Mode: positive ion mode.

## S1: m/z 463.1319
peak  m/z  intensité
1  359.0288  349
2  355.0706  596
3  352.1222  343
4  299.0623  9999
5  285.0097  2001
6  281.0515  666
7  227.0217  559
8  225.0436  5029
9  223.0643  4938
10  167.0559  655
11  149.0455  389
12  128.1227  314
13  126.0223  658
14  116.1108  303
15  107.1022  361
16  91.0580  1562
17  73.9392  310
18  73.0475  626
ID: Ion formula C23H22F3N2O3S+; adduct and structure open. Retention 19.6 min.
Fragment ions: 91.0580: C4H11S+ | 126.0223: C2H8NO3S+

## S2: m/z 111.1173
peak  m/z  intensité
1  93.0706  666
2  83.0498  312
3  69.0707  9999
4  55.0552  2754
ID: Ion formula C8H15+; adduct and structure open. May be an in-source fragment. Retention 18.9 min.
Fragment ions: 55.0552: C4H7+ (C4H8 lost) | 69.0707: C5H9+ (C3H6 lost)

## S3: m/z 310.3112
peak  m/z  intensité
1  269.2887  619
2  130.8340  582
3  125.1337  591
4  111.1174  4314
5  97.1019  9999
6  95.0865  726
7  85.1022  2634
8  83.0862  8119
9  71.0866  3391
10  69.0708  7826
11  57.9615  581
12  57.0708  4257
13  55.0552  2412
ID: Ion formula C20H40NO+; adduct and structure open. Retention 19.5 min.
Fragment ions: 55.0552: C4H7+ | 57.0708: C4H9+ | 69.0708: C5H9+ | 71.0866: C5H11+ | 83.0862: C6H11+ | 85.1022: C6H13+ | 95.0865: C7H11+ | 97.1019: C7H13+ | 111.1174: C8H15+ (C12H25NO lost) | 125.1337: C9H17+ (C11H23NO lost)

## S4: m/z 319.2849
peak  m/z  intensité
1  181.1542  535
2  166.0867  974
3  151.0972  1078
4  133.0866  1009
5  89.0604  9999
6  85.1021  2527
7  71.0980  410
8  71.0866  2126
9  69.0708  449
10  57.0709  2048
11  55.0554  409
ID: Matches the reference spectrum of Triethylene Glycol Monododecyl Ether. Formula C18H38O4, ion [M+H]+, structure CCCCCCCCCCCCOCCOCCOCCO. The spectrum does not place double bonds or branches. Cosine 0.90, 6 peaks. Retention 19.0 min.
Fragment ions: 57.0709: C4H9+ | 71.0866: C5H11+ | 85.1021: C6H13+ | 151.0972: C6H15O4+ (C12H24 lost)

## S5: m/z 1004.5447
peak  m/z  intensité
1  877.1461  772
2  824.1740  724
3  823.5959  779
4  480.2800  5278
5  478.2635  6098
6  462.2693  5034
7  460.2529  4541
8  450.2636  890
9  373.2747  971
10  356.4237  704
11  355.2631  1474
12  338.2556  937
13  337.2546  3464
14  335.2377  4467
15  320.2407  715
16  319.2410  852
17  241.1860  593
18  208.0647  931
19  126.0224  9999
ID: Unassigned. Retention 18.9 min.

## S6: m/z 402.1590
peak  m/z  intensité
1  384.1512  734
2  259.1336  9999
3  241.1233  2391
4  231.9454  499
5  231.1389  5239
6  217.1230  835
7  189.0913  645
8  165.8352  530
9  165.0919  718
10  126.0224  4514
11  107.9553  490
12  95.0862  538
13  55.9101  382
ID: C18H28NO7S+; most likely C18H27NO7S as [M+H]+. No structure assigned. Retention 18.8 min.
Fragment ions: 95.0862: C7H11+ | 126.0224: C2H8NO3S+ | 165.0919: C10H13O2+ | 189.0913: C12H13O2+ | 217.1230: C14H17O2+ (C4H11NO5S lost) | 231.1389: C15H19O2+ (C3H9NO5S lost) | 241.1233: C16H17O2+ (C2H11NO5S lost) | 259.1336: C16H19O3+ (C2H9NO4S lost) | 384.1512: C18H26NO6S+ (H2O lost)

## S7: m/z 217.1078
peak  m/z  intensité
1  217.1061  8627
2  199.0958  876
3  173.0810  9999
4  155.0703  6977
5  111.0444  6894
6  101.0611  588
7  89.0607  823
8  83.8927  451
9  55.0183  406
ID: Unknown. Retention 18.8 min.

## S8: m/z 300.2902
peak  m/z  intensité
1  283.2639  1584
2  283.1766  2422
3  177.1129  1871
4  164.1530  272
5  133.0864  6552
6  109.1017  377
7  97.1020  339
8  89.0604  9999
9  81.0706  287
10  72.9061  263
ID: Ion formula C18H38NO2+; adduct and structure open. Retention 19.8 min.
Fragment ions: 283.2639: C18H35O2+ (NH3 lost)

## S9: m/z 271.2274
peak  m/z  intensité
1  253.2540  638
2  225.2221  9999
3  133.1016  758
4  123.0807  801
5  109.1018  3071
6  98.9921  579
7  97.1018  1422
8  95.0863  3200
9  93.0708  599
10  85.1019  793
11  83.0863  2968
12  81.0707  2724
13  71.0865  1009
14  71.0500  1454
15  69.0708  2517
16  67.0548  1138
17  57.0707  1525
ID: Ion formula C16H31O3+; adduct and structure open. Likely class: Fatty Acyls. Retention 18.7 min.
Fragment ions: 57.0707: C4H9+ | 67.0548: C5H7+ | 69.0708: C5H9+ | 71.0500: C4H7O+ | 71.0865: C5H11+ | 81.0707: C6H9+ (C10H22O3 lost) | 83.0863: C6H11+ (C10H20O3 lost) | 85.1019: C6H13+ (C10H18O3 lost) | 93.0708: C7H9+ (C9H22O3 lost) | 95.0863: C7H11+ (C9H20O3 lost) | 97.1018: C7H13+ (C9H18O3 lost) | 109.1018: C8H13+ (C8H18O3 lost) | 123.0807: C8H11O+ (C8H20O2 lost) | 133.1016: C10H13+ (C6H18O3 lost) | 225.2221: C15H29O+ (CH2O2 lost)

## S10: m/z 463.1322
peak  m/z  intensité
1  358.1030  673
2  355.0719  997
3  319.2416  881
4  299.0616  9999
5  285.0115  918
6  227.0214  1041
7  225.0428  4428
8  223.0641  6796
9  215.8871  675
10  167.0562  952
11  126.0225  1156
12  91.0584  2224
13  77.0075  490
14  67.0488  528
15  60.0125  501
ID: Ion formula C23H22F3N2O3S+; adduct and structure open. Retention 19.1 min.
Fragment ions: 91.0584: C4H11S+ | 126.0225: C2H8NO3S+ | 358.1030: C23H14F2NO+ (H8FNO2S lost)

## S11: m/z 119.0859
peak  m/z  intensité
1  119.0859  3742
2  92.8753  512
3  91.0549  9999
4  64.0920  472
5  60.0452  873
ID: Ion formula C9H11+; adduct and structure open. Retention 18.8 min.
Fragment ions: 91.0549: C7H7+ (C2H4 lost) | 119.0859: C9H11+ precursor

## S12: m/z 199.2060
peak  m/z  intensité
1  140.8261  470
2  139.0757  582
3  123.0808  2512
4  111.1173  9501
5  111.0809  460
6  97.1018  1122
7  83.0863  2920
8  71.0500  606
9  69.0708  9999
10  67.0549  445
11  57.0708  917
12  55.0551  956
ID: C13H27O+; most likely C13H26O as [M+H]+. No structure assigned. Retention 19.0 min.
Fragment ions: 55.0551: C4H7+ (C9H20O lost) | 57.0708: C4H9+ (C9H18O lost) | 67.0549: C5H7+ (C8H20O lost) | 69.0708: C5H9+ (C8H18O lost) | 71.0500: C4H7O+ (C9H20 lost) | 83.0863: C6H11+ (C7H16O lost) | 97.1018: C7H13+ (C6H14O lost) | 111.1173: C8H15+ (C5H12O lost)

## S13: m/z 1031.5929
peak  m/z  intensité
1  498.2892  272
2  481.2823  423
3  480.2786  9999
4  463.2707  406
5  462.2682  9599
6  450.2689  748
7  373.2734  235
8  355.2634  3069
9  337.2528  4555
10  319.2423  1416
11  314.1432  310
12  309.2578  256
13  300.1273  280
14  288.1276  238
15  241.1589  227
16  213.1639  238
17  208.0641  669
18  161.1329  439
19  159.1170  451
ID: Ion formula C52H91N2O14S2+; adduct and structure open. Likely class: Steroids and steroid derivatives. Retention 19.1 min.
Fragment ions: 159.1170: C12H15+ | 161.1329: C12H17+ | 208.0641: C7H14NO4S+ | 355.2634: C24H35O2+
Structure candidates for C26H45NO7S [2M+H]+, most likely first: taurohyocholic acid, CC(CCC(=O)NCCS(=O)(=O)O)C1CCC2C3C(O)C(O)C4CC(O)CCC4(C)C3CCC12C: 0.30 | none of these: 0.70

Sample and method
Organism: Mus musculus
Instrument: Q-Exactive
Study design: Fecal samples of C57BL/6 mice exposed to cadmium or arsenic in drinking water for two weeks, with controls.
Material: feces
Medium: drinking water
Method: nanoLC Q-Exactive positive DDA
Time: 2 weeks exposure
Strain: C57BL/6
Project: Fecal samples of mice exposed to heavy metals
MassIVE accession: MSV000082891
